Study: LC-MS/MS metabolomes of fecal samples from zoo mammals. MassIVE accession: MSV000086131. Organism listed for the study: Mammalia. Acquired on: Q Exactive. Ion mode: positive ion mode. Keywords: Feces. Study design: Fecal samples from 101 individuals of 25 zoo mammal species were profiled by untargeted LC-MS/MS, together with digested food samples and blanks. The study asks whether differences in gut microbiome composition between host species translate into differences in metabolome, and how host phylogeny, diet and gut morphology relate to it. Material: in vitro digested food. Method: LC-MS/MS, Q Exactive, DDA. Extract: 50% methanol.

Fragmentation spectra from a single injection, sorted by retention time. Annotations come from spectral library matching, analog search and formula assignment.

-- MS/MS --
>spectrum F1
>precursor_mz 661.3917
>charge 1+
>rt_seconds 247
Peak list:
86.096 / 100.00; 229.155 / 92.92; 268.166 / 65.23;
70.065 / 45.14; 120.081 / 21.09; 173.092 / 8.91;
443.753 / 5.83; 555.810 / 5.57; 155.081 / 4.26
Ion C33H53N6O8+, likely [M+H]+ of C33H52N6O8; structure open. Likely class: Polypeptides. Confidence 0.93.
Peak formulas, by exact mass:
268.166: C13H22N3O3+
229.155: C11H21N2O3+
173.092: C7H13N2O3+
155.081: C7H11N2O2+
120.081: C8H10N+
86.096: C5H12N+
70.065: C4H8N+

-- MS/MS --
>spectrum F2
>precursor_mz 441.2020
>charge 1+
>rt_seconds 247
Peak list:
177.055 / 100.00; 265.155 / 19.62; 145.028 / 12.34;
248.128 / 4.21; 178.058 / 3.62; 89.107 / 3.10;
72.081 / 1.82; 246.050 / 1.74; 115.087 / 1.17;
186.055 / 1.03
C24H28N2O6, [M+H]+: Diferuloyl putrescine or an isomer (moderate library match). COc1cc(C=CC(=O)NCCCCNC(=O)C=Cc2ccc(O)c(OC)c2)ccc1O. Compound class: Benzenoids / Phenols.
Peak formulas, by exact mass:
265.155: C14H21N2O3+
248.128: C14H18NO3+
177.055: C10H9O3+
145.028: C9H5O2+
115.087: C5H11N2O+

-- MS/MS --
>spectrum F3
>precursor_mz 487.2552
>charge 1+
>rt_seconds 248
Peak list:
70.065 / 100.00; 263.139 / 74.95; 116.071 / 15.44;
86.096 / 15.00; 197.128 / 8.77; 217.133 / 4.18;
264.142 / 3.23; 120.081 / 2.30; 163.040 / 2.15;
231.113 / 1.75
Composition C25H35N4O6+; not identified further. Confidence 0.98.
Peak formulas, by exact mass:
263.139: C14H19N2O3+
217.133: C13H17N2O+
197.128: C10H17N2O2+
116.071: C5H10NO2+
86.096: C5H12N+
70.065: C4H8N+

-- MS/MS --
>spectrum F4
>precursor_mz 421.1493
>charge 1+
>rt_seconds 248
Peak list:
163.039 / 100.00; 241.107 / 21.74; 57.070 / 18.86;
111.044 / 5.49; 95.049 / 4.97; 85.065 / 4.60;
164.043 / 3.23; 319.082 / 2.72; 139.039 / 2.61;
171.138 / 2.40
Composition C21H25O9+; not identified further. Confidence 0.99.
Peak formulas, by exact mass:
241.107: C12H17O5+
163.039: C9H7O3+
111.044: C6H7O2+
95.049: C6H7O+
85.065: C5H9O+
57.070: C4H9+

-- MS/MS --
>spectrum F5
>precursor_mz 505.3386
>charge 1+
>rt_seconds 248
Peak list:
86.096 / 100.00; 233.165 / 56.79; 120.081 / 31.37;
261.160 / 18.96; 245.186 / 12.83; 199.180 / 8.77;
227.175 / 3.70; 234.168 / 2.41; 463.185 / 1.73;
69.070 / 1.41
Composition C27H45N4O5+; not identified further. Likely class: Polypeptides. Confidence 0.99.
Peak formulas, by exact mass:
261.160: C15H21N2O2+
245.186: C12H25N2O3+
233.165: C14H21N2O+
199.180: C11H23N2O+
120.081: C8H10N+
86.096: C5H12N+

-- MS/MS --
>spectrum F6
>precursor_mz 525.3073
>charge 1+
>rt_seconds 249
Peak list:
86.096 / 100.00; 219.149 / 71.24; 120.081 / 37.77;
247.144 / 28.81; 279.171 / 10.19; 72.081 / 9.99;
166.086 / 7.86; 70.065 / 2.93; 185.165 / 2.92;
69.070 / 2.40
Composition C29H41N4O5+; not identified further. Confidence 0.99.
Peak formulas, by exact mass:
279.171: C15H23N2O3+
247.144: C14H19N2O2+
219.149: C13H19N2O+
166.086: C9H12NO2+
120.081: C8H10N+
86.096: C5H12N+
72.081: C4H10N+

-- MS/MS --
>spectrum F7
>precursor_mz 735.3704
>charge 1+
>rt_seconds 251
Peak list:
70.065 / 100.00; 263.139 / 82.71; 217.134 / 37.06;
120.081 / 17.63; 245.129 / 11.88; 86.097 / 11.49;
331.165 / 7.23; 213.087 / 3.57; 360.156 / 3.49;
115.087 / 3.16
Composition C38H51N6O9+; not identified further. Confidence 0.95.
Peak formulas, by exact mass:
331.165: C18H23N2O4+
263.139: C14H19N2O3+
245.129: C14H17N2O2+
217.134: C13H17N2O+
120.081: C8H10N+
86.097: C5H12N+
70.065: C4H8N+

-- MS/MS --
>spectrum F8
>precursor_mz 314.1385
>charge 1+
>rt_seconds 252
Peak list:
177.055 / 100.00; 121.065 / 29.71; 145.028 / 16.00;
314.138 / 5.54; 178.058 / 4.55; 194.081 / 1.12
Composition C18H20NO4+; not identified further. Likely class: Phenols. Confidence 1.00.
Peak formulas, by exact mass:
314.138: C18H20NO4+ (precursor)
177.055: C10H9O3+
145.028: C9H5O2+
121.065: C8H9O+
